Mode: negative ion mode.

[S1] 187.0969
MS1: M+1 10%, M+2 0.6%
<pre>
{187.097, 75%} = precursor
{169.087, 3%}
{159.878, 2%}
{143.107, 5%} = C8H15O2- (loss of CO2)
{141.867, 6%}
{126.099, 2%}
{125.096, 100%} = C8H13O- (loss of CH2O3)
{97.065, 4%} = C6H9O- (loss of C3H6O3)
</pre>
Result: Likely formula C9H16O4 ([M-H]-, ion C9H15O4-). (p = 0.90). RT 1.4 min. Energy setting: 30.
Ranked candidates for C9H16O4 [M-H]-: 0.30 Azelaic acid, O=C(O)CCCCCCCC(=O)O; 0.70 not listed

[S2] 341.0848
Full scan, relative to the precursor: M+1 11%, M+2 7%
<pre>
{341.085, 100%} = precursor
{239.017, 5%}
{217.119, 2%} = C9H17N2O4- (loss of C2H4O2S2)
{211.022, 4%} = C5H11N2O3S2- (loss of C6H10O3)
{146.081, 16%} = C6H12NO3- (loss of C5H9NO3S2)
{139.984, 4%} = C2H6NO2S2-
{130.032, 2%} = C5H8NOS-
{122.957, 2%} = C2H3O2S2-
{115.050, 3%} = C4H7N2O2-
{96.941, 4%} = HO2S2-
{95.933, 4%}
{87.055, 1%} = C3H7N2O-
{71.049, 1%} = C4H7O-
{70.028, 1%} = C3H4NO-
</pre>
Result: Likely formula C11H22N2O6S2 ([M-H]-, ion C11H21N2O6S2-). Likely class: Carboxylic acids and derivatives. (p = 0.98). RT 5.2 min. Energy setting: 30.
Ranked candidates for C11H22N2O6S2 [M-H]-: 0.12 CC(C)(CO)C(O)C(=O)NCCC(=O)NCCS(=O)(=O)S (in silico); 0.88 not listed

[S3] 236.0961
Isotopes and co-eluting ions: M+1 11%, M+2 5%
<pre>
{236.096, 100%} = precursor
{172.134, 21%} = C9H18NO2- (loss of O2S)
{126.128, 10%} = C8H16N- (loss of CH2O4S)
{103.919, 1%}
{79.956, 48%}
{68.034, 1%}
{61.987, 47%}
</pre>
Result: Formula only (level 4): ion C9H18NO4S-; adduct uncertain. RT 1.3 min. Energy setting: 30.

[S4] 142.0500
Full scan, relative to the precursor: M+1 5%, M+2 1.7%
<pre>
{142.050, 5%} = precursor
{124.040, 2%}
{112.039, 7%} = C5H6NO2- (loss of CH2O)
{99.925, 7%}
{98.024, 100%} = C4H4NO2- (loss of C2H4O)
{84.008, 4%} = C3H2NO2- (loss of C3H6O)
</pre>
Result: Best ion formula, uncertain: C6H8NO3-. (p = 0.89). RT 4.5 min. Energy setting: 30.

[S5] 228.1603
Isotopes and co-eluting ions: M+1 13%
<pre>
{228.160, 100%} = precursor
{211.134, 21%} = C12H19O3- (loss of NH3)
{210.150, 5%}
{184.170, 2%} = C11H22NO- (loss of CO2)
{167.143, 15%} = C11H19O- (loss of CH3NO2)
{126.952, 2%}
{126.904, 2%}
{57.042, 1%}
{57.039, 1%}
</pre>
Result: Likely formula C12H23NO3 ([M-H]-, ion C12H22NO3-). Likely class: Fatty Acyls. (p = 0.99). RT 1.3 min. Energy setting: 30.
Ranked candidates for C12H23NO3 [M-H]-: 0.12 12-amino-12-oxododecanoic acid, NC(=O)CCCCCCCCCCC(=O)O (in silico); 0.88 not listed

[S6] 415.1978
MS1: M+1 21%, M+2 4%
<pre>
{113.023, 14%} = C5H5O3-
{112.043, 12%}
{101.024, 17%} = C4H5O3-
{89.023, 52%} = C3H5O3-
{71.012, 55%} = C3H3O2-
{59.012, 100%} = C2H3O2-
</pre>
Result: The ion is C20H31O9-. (p = 1.00). RT 1.9 min. Energy setting: 30.

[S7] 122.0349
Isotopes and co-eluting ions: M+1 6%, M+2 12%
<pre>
{122.035, 100%} = precursor
{111.876, 4%}
{94.029, 4%}
{79.029, 36%} = C4H3N2- (loss of HNCO)
{61.987, 9%}
</pre>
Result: The ion is C5H4N3O-. (p = 0.92). RT 1.3 min. Energy setting: 30.

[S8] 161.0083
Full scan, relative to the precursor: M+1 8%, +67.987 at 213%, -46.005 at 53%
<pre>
{117.054, 4%}
{117.018, 6%} = C4H5O4- (loss of CO2)
{99.044, 5%}
{89.023, 38%} = C3H5O3- (loss of C2O3)
{87.008, 9%} = C3H3O3- (loss of C2H2O3)
{85.028, 2%}
{73.028, 5%} = C3H5O2- (loss of C2O4)
{72.992, 2%}
{71.013, 27%} = C3H3O2- (loss of C2H2O4)
{59.013, 100%} = C2H3O2- (loss of C3H2O4)
</pre>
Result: Best ion formula, uncertain: C5H5O6-. (p = 0.84). RT 4.9 min. Energy setting: 30.

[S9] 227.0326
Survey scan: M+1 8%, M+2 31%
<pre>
{218.020, 48%}
{180.831, 23%}
{173.008, 13%}
{129.018, 19%} = C5H5O4- (loss of C2H7ClO2)
{112.987, 90%} = C4HO4- (loss of C3H11ClO2)
{111.008, 55%} = C5H3O3- (loss of C2H9ClO3)
{99.008, 100%} = C4H3O3- (loss of C3H9ClO3)
{90.006, 14%}
{72.992, 71%} = C2HO3- (loss of C5H11ClO3)
{57.033, 12%} = C3H5O- (loss of C4H7ClO5)
</pre>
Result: Likely formula C7H12O6 ([M+Cl]-, ion C7H12ClO6-). Another ion of the same compound would help confirm this. (p = 0.90). RT 1.9 min. Energy setting: 30.

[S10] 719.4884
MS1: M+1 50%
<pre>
{719.489, 7%} = precursor
{483.273, 28%}
{270.251, 3%}
{269.249, 6%}
{255.233, 100%}
{253.217, 11%} = C16H29O2-
{227.032, 7%}
{171.006, 3%}
{152.995, 22%} = C3H6O5P-
{78.958, 6%} = O3P-
</pre>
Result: Lipid: PG 16:0_16:1 (C38H73O10P, [M-H]-). Double-bond positions are not determined. RT 1.4 min. Energy setting: 30.

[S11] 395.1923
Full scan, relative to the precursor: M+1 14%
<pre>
{349.188, 36%}
{315.713, 7%}
{283.993, 14%}
{239.775, 8%}
{179.056, 33%} = C6H11O6-
{119.034, 37%} = C4H7O4-
{113.024, 30%} = C5H5O3-
{101.023, 49%} = C4H5O3-
{96.959, 8%}
{89.023, 100%} = C3H5O3-
{73.047, 7%}
{71.013, 51%} = C3H3O2-
{59.013, 94%} = C2H3O2-
</pre>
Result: The ion is C17H31O10-. (p = 1.00). RT 5.3 min. Energy setting: 30.

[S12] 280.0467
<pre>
{280.046, 2%} = precursor
{122.024, 100%} = C6H4NO2- (loss of C6H6O5)
</pre>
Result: Likely formula C12H11NO7 ([M-H]-, ion C12H10NO7-). Likely class: Pyridines and derivatives. (p = 0.83). RT 3.7 min. Energy setting: 30.
Ranked candidates for C12H11NO7 [M-H]-: 0.46 O=C1OC(C(O)COC(=O)c2cccnc2)C(O)=C1O; 0.24 O=C1OC(C(O)CO)C(OC(=O)c2cccnc2)=C1O; 0.30 not listed

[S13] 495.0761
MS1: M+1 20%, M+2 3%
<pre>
{217.216, 2%}
{112.984, 100%} = C2F3O2-
{68.994, 41%} = CF3-
</pre>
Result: Likely formula C17H18O10 ([M+CF3COO]-, ion C19H18F3O12-). Another ion of the same compound would help confirm this. (p = 0.92). RT 1.3 min. Energy setting: 30.

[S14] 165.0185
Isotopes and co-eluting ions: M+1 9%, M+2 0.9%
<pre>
{165.019, 44%} = precursor
{121.028, 100%} = C7H5O2- (loss of CO2)
</pre>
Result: Likely formula C8H6O4 ([M-H]-, ion C8H5O4-). (p = 0.99). RT 1.3 min. Energy setting: 30.
Ranked candidates for C8H6O4 [M-H]-: 0.10 Terephthalic acid, O=C(O)c1ccc(C(=O)O)cc1; 0.90 not listed

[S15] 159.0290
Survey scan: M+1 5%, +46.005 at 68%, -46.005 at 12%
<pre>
{159.029, 15%} = precursor
{141.018, 67%} = C6H5O4- (loss of H2O)
{129.018, 71%} = C5H5O4- (loss of CH2O)
{115.075, 57%}
{111.008, 100%} = C5H3O3- (loss of CH4O2)
{101.023, 4%} = C4H5O3- (loss of C2H2O2)
{99.008, 20%} = C4H3O3- (loss of C2H4O2)
{97.065, 30%}
{97.028, 21%} = C5H5O2- (loss of CH2O3)
{94.931, 5%}
{87.007, 59%} = C3H3O3- (loss of C3H4O2)
{85.028, 72%} = C4H5O2- (loss of C2H2O3)
{83.013, 38%} = C4H3O2- (loss of C2H4O3)
{73.028, 6%} = C3H5O2- (loss of C3H2O3)
{71.012, 32%} = C3H3O2- (loss of C3H4O3)
{69.033, 16%} = C4H5O- (loss of C2H2O4)
{59.013, 9%} = C2H3O2- (loss of C4H4O3)
{57.033, 100%} = C3H5O- (loss of C3H2O4)
{55.018, 8%} = C3H3O- (loss of C3H4O4)
</pre>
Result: Best ion formula, uncertain: C6H7O5-. (p = 0.89). RT 1.8 min. Energy setting: 30.

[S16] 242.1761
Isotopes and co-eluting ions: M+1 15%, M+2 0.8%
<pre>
{242.176, 100%} = precursor
{225.149, 29%} = C13H21O3- (loss of NH3)
{224.166, 4%} = C13H22NO2- (loss of H2O)
{214.029, 1%}
{198.186, 2%} = C12H24NO- (loss of CO2)
{181.159, 15%} = C12H21O- (loss of CH3NO2)
{112.936, 1%}
{80.964, 1%}
</pre>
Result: Likely formula C13H25NO3 ([M-H]-, ion C13H24NO3-). Likely class: Fatty Acyls. (p = 1.00). RT 1.3 min. Energy setting: 30.
Ranked candidates for C13H25NO3 [M-H]-: 0.17 13-amino-13-oxotridecanoic acid, NC(=O)CCCCCCCCCCCC(=O)O (in silico); 0.83 not listed

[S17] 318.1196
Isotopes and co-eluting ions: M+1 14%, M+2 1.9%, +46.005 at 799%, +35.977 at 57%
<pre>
{156.066, 100%} = C7H10NO3- (loss of C6H10O5)
{114.055, 49%} = C5H8NO2-
</pre>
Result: Likely formula C13H21NO8 ([M-H]-, ion C13H20NO8-). (p = 0.96). RT 5.1 min. Energy setting: 30.
Ranked candidates for C13H21NO8 [M-H]-: 0.14 CC(=O)N1CCCC1C(=O)OC1OC(CO)C(O)C(O)C1O (in silico); 0.86 not listed

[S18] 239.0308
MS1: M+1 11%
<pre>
{239.031, 12%} = precursor
{173.008, 7%} = C6H5O6- (loss of C3H2N2)
{160.999, 7%}
{145.013, 2%}
{133.003, 10%}
{112.987, 24%} = C4HO4- (loss of C5H6N2O2)
{111.008, 3%}
{105.008, 5%}
{99.008, 14%} = C4H3O3- (loss of C5H4N2O3)
{77.013, 13%} = C4HN2- (loss of C5H6O6)
{71.013, 3%}
{65.013, 100%} = C3HN2- (loss of C6H6O6)
</pre>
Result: Likely formula C9H8N2O6 ([M-H]-, ion C9H7N2O6-). (p = 0.70). RT 1.4 min. Energy setting: 30.

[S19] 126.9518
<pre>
{126.952, 73%} = precursor
{83.049, 5%}
{80.964, 100%} = HO3S- (loss of CH2S)
{79.956, 98%}
</pre>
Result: Likely formula CH4O3S2 ([M-H]-, ion CH3O3S2-). (p = 0.99). RT 1.3 min. Energy setting: 30.
Ranked candidates for CH4O3S2 [M-H]-: 0.38 sulfanylmethanesulfonic acid, O=S(=O)(O)CS; 0.37 sulfosulfanylmethane, CSS(=O)(=O)O; 0.25 not listed

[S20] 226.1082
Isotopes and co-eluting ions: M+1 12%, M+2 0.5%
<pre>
{226.108, 98%} = precursor
{182.118, 93%} = C10H16NO2- (loss of CO2)
{180.830, 2%}
{180.102, 17%} = C10H14NO2- (loss of CH2O2)
{154.123, 100%} = C9H16NO- (loss of C2O3)
{83.013, 2%}
{72.044, 4%} = C3H6NO- (loss of C8H10O3)
{57.033, 2%}
</pre>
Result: The ion is C11H16NO4-. (p = 0.92). RT 4.1 min. Energy setting: 30.

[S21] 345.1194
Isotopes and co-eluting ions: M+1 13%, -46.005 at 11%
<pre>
{299.113, 65%} = C14H19O7- (loss of CH2O2)
{240.219, 5%}
{179.055, 9%} = C6H11O6- (loss of C9H10O3)
{161.045, 4%} = C6H9O5- (loss of C9H12O4)
{137.060, 4%} = C8H9O2-
{119.049, 24%} = C8H7O-
{119.034, 35%} = C4H7O4-
{113.023, 31%} = C5H5O3-
{101.023, 45%} = C4H5O3-
{89.023, 75%} = C3H5O3-
{71.012, 47%} = C3H3O2-
{59.013, 100%} = C2H3O2-
{50.035, 4%}
</pre>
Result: Salidroside, C14H20O7, [M+HCOO]-, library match (level 2). SMILES OCC1OC(OCCc2ccc(O)cc2)C(O)C(O)C1O Isomers are not excluded. Compound class: Organic oxygen compounds > Organooxygen compounds. RT 4.4 min. Energy setting: 30.

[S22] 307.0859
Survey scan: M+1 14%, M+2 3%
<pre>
{307.086, 100%} = precursor
{227.129, 32%} = C12H19O4- (loss of SO3)
{96.959, 54%} = HO4S-
{78.985, 1%}
{59.013, 13%} = C2H3O2-
</pre>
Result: Likely formula C12H20O7S ([M-H]-, ion C12H19O7S-). (p = 0.98). RT 3.7 min. Energy setting: 30.
Ranked candidates for C12H20O7S [M-H]-: 0.16 11-sulfooxy-9,10-dihydrojasmonic acid, CC(CCCC1C(=O)CCC1CC(=O)O)OS(=O)(=O)O; 0.06 12-sulfooxy-9,10-dihydrojasmonic acid, O=C(O)CC1CCC(=O)C1CCCCCOS(=O)(=O)O; 0.78 not listed

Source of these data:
Sample origin: Arabidopsis thaliana
Instrument: Thermo Q Exactive HF hybrid Orbitrap
Sample: material: plant tissue; method: HILIC amide, negative mode
Data set: Arabidopsis Nit1 knockout metabolomics
